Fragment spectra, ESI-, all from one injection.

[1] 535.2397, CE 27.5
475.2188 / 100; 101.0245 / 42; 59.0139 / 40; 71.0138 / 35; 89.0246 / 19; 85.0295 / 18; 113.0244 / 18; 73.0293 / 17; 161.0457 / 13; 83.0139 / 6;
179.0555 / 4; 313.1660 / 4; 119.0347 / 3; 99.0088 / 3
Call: Level 3: related to the [M+CH3COO]- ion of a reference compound, CC(O)C=CC1C(C)C(OC2OC(CO)C(O)C(O)C2O)C(O)CC1(C)C, with +C3H2O3 (+86.0004 Da). (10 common, 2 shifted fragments) So [M+CH3COO]- of C22H36O11. The formula is firmer than the structure.
Peaks:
59.0139: C2H3O2-
71.0138: C3H3O2-
73.0293: C3H5O2-
83.0139: C4H3O2-
85.0295: C4H5O2-
89.0246: C3H5O3-
99.0088: C4H3O3-
101.0245: C4H5O3-
113.0244: C5H5O3-
161.0457: C6H9O5-
313.1660: C16H25O6-
475.2188: C22H35O11- (C2H4O2 lost)

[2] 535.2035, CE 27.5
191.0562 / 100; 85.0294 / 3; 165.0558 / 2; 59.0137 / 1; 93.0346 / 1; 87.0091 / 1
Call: Tentative composition C23H35O14-. Estimated probability 0.77.
Peaks:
191.0562: C7H11O6-

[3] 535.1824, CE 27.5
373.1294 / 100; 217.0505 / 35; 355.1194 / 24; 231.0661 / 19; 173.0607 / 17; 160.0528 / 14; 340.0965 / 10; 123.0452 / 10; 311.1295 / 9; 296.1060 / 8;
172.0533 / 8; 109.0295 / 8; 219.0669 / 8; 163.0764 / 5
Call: Ion C26H31O12-, likely [M-H]- of C26H32O12; structure open. Estimated probability 1.00.
Peaks:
109.0295: C6H5O2-
123.0452: C7H7O2-
160.0528: C10H8O2-•
163.0764: C10H11O2-
173.0607: C11H9O2-
217.0505: C12H9O4-
219.0669: C12H11O4-
231.0661: C13H11O4-
311.1295: C19H19O4-
355.1194: C20H19O6-
373.1294: C20H21O7-

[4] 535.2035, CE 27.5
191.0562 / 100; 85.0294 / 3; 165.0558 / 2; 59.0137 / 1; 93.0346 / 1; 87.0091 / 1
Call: Tentative composition C23H35O14-. Estimated probability 0.77.
Peaks:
191.0562: C7H11O6-

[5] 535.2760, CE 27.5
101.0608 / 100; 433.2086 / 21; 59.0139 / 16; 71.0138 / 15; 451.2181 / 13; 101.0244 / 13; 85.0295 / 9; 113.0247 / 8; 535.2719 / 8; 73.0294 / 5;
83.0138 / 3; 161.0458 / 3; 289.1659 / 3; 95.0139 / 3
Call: The ion is C25H43O12-. Estimated probability 1.00.
Peaks:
59.0139: C2H3O2-
71.0138: C3H3O2-
73.0294: C3H5O2-
85.0295: C4H5O2-
101.0244: C4H5O3-
101.0608: C5H9O2-
113.0247: C5H5O3-
433.2086: C20H33O10-
451.2181: C20H35O11- (C5H8O lost)
535.2719: C25H43O12- (precursor)

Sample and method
Organism listed for the study: Taxus wallichiana var. chinensis
MS platform: Q Exactive
Project: Reference metabolome of Taxus wallichiana var. chinensis, several tissues, redundant spectra removed
